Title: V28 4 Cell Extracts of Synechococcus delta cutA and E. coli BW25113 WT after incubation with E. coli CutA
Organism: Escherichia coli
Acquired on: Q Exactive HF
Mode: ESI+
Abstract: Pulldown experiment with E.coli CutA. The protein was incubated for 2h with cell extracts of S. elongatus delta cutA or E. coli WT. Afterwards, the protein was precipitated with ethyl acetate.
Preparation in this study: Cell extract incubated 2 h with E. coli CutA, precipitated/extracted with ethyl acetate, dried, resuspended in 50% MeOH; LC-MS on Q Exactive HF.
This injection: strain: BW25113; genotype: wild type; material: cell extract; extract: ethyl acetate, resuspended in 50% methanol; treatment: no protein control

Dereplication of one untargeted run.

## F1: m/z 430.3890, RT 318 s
57.0704:14[C4H9+] 59.0499:5[C3H7O+] 71.0859:13[C5H11+] 81.0704:7[C6H9+] 85.1016:6[C6H13+] 95.0858:6[C7H11+] 98.0968:32[C6H12N+] 114.0918:5[C6H12NO+] 116.1067:7[C6H14NO+] 156.1380:28[C9H18NO+] 174.1490:100[C9H20NO2+] 175.0145:6 183.1190:5 297.2788:41[C19H37O2+ (loss of C6H15NO2)] 303.3429:4 332.1355:7 422.2486:4 430.3885:32[C25H52NO4+ precursor]
Which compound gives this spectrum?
Likely formula C25H51NO4 ([M+H]+, ion C25H52NO4+).
Ranked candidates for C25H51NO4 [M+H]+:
- CCCCCCCCCCCCCCCC(=O)OC(C)CN(CC(C)O)CC(C)O (in silico) (0.17)
- something else (0.83)

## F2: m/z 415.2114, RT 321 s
119.0857:100[C9H11+] 133.0648:15[C9H9O+] 220.8962:16 308.0131:4
Annotation?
Composition C24H31O6+; not identified further.
Ranked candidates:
- Dimethyldibenzylidene sorbitol, Cc1ccc(C2OC3COC(c4ccc(C)c(C)c4)OC3C(C(O)CO)O2)cc1C as [M+H]+ (0.12)
- Schizandrin, COc1cc2c(c(OC)c1OC)-c1c(cc(OC)c(OC)c1OC)CC(C)(O)C(C)C2 as [M+H-H2O]+ (0.06)
- CCc1ccc(C2OC3COC(c4ccc(CC)cc4)OC3C(C(O)CO)O2)cc1 as [M+H]+ (0.05)
- something else (0.77)

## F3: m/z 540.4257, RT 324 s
57.0706:5[C4H9+] 62.0607:6[C2H8NO+] 81.0704:19[C6H9+] 84.0813:10[C5H10N+] 95.0859:4[C7H11+] 102.0917:40[C5H12NO+] 123.1169:41[C9H15+] 283.2629:63[C18H35O2+] 340.3207:100[C21H42NO2+] 366.3369:5[C23H44NO2+ (loss of C8H14O4)] 540.4252:17[C31H58NO6+ precursor]
Identity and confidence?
Composition C31H58NO6+; not identified further. Class: Fatty Acyls.

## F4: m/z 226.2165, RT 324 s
55.0549:33[C4H7+ (loss of C10H21NO)] 57.0705:41[C4H9+ (loss of C10H19NO)] 67.0547:11[C5H7+ (loss of C9H21NO)] 69.0705:100[C5H9+ (loss of C9H19NO)] 71.0860:22[C5H11+ (loss of C9H17NO)] 81.0704:33[C6H9+ (loss of C8H19NO)] 83.0859:61[C6H11+ (loss of C8H17NO)] 86.0604:14[C4H8NO+ (loss of C10H20)] 90.9769:20 93.0701:15[C7H9+ (loss of C7H19NO)] 95.0858:32[C7H11+ (loss of C7H17NO)] 97.0651:18[C6H9O+ (loss of C8H19N)] 97.1016:48[C7H13+ (loss of C7H15NO)] 100.0756:22[C5H10NO+ (loss of C9H18)] 107.0857:22[C8H11+ (loss of C6H17NO)] 109.1011:21[C8H13+ (loss of C6H15NO)] 111.0803:21[C7H11O+ (loss of C7H17N)] 111.1167:36[C8H15+ (loss of C6H13NO)] 114.0912:23[C6H12NO+ (loss of C8H16)] 121.1013:29[C9H13+ (loss of C5H15NO)] 125.0960:10[C8H13O+ (loss of C6H15N)] 135.1170:37 149.1324:17[C11H17+ (loss of C3H11NO)] 191.1791:52[C14H23+ (loss of H2O + NH3)] 209.1897:24[C14H25O+ (loss of NH3)] 218.9267:11 218.9532:22 226.2162:60[C14H28NO+ precursor]
Which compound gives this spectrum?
Composition C14H28NO+; not identified further.

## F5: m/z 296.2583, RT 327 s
55.0185:39[C3H3O+] 55.0549:23[C4H7+] 57.0705:82[C4H9+] 67.0548:80[C5H7+] 69.0705:99[C5H9+] 71.0861:65[C5H11+] 79.0547:31[C6H7+] 81.0704:98[C6H9+] 83.0860:57[C6H11+] 93.0703:52[C7H9+] 95.0859:82[C7H11+] 97.0651:17[C6H9O+ (loss of C12H25NO)] 97.1015:22[C7H13+ (loss of C11H21NO2)] 107.0858:41[C8H11+ (loss of C10H23NO2)] 109.1014:53[C8H13+ (loss of C10H21NO2)] 121.1013:55[C9H13+ (loss of C9H21NO2)] 123.1169:33[C9H15+ (loss of C9H19NO2)] 135.1167:55[C10H15+ (loss of C8H19NO2)] 137.1327:13[C10H17+ (loss of C8H17NO2)] 141.1274:55[C9H17O+ (loss of C9H17NO)] 149.1325:15[C11H17+ (loss of C7H17NO2)] 153.1273:100[C10H17O+ (loss of C8H17NO)] 183.1381:23[C11H19O2+ (loss of C7H15N)] 233.2260:17[C17H29+ (loss of CH5NO2)] 243.2106:14[C18H27+ (loss of 2 H2O + NH3)] 251.2370:16[C17H31O+ (loss of CH3NO)] 261.2211:31[C18H29O+ (loss of H2O + NH3)] 279.2315:61[C18H31O2+ (loss of NH3)]
What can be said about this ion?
Composition C18H34NO2+; not identified further.

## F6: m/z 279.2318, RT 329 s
55.0550:10[C4H7+] 57.0705:9[C4H9+] 67.0549:85[C5H7+] 69.0706:11[C5H9+] 79.0548:10[C6H7+] 81.0704:100[C6H9+ (loss of C12H22O2)] 83.0860:12[C6H11+ (loss of C12H20O2)] 93.0704:17[C7H9+ (loss of C11H22O2)] 95.0859:88[C7H11+ (loss of C11H20O2)] 97.1018:6[C7H13+ (loss of C11H18O2)] 105.0700:8[C8H9+ (loss of C10H22O2)] 107.0859:15[C8H11+ (loss of C10H20O2)] 109.1012:33[C8H13+ (loss of C10H18O2)] 119.0855:4[C9H11+ (loss of C9H20O2)] 121.1014:19[C9H13+ (loss of C9H18O2)] 123.1172:19[C9H15+ (loss of C9H16O2)] 131.0855:5[C10H11+ (loss of C8H20O2)] 133.0650:7[C9H9O+ (loss of C9H22O)] 135.1170:15[C10H15+ (loss of C8H16O2)] 137.1326:13[C10H17+ (loss of C8H14O2)] 145.1008:4[C11H13+ (loss of C7H18O2)] 149.1326:9[C11H17+ (loss of C7H14O2)] 159.1154:5 167.1425:5[C11H19O+ (loss of C7H12O)] 173.1326:9 187.1490:5 261.2218:5[C18H29O+ (loss of H2O)] 279.2316:14[C18H31O2+ precursor]
Identity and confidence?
Composition C18H31O2+; not identified further. Class: Fatty Acyls. Possibly an in-source product of F5.

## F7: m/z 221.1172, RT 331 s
55.0186:7[C3H3O+ (loss of C10H14O2)] 57.0706:30[C4H9+ (loss of C9H8O3)] 71.0497:10[C4H7O+ (loss of C9H10O2)] 73.0475:6 91.0579:13 133.1013:5[C10H13+ (loss of C3H4O3)] 137.0597:21[C8H9O2+ (loss of C5H8O)] 161.0961:79[C11H13O+ (loss of C2H4O2)] 165.0546:87[C9H9O3+ (loss of C4H8)] 175.1118:17[C12H15O+ (loss of CH2O2)] 179.1066:100[C11H15O2+ (loss of C2H2O)] 193.1221:6[C12H17O2+ (loss of CO)] 203.1065:13[C13H15O2+ (loss of H2O)] 221.1171:66[C13H17O3+ precursor]
Best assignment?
Likely formula C13H16O3 ([M+H]+, ion C13H17O3+).
Ranked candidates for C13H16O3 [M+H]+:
- 1-(5-Acetyl-2-hydroxyphenyl)-3-methylbutan-1-one, CC(=O)c1ccc(O)c(C(=O)CC(C)C)c1 (0.11)
- 7-tert-butyl-1-oxaspiro[4.5]deca-6,9-diene-2,8-dione, CC(C)(C)C1=CC2(C=CC1=O)CCC(=O)O2 (0.03)
- something else (0.86)

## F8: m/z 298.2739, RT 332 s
55.0549:31[C4H7+] 57.0706:96[C4H9+] 67.0549:39[C5H7+] 69.0705:100[C5H9+] 71.0862:43[C5H11+] 81.0704:72[C6H9+] 83.0861:79[C6H11+] 85.1017:27[C6H13+] 93.0703:16[C7H9+] 95.0859:84[C7H11+] 97.1016:76[C7H13+] 107.0858:17[C8H11+ (loss of C10H25NO2)] 109.1014:53[C8H13+ (loss of C10H23NO2)] 111.1170:39[C8H15+ (loss of C10H21NO2)] 113.0964:26[C7H13O+ (loss of C11H23NO)] 119.0859:15[C9H11+ (loss of C9H25NO2)] 121.1012:26[C9H13+ (loss of C9H23NO2)] 123.1171:24[C9H15+ (loss of C9H21NO2)] 127.1119:26[C8H15O+ (loss of C10H21NO)] 133.1010:21[C10H13+ (loss of C8H23NO2)] 135.1172:17[C10H15+ (loss of C8H21NO2)] 147.1167:21[C11H15+ (loss of C7H21NO2)] 149.1325:15[C11H17+ (loss of C7H19NO2)] 161.1326:15[C12H17+ (loss of C6H19NO2)] 175.1482:16 245.2264:24[C18H29+ (loss of 2 H2O + NH3)] 253.2530:13[C17H33O+ (loss of CH3NO)] 263.2369:19[C18H31O+ (loss of H2O + NH3)]
Best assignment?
Composition C18H36NO2+; not identified further.
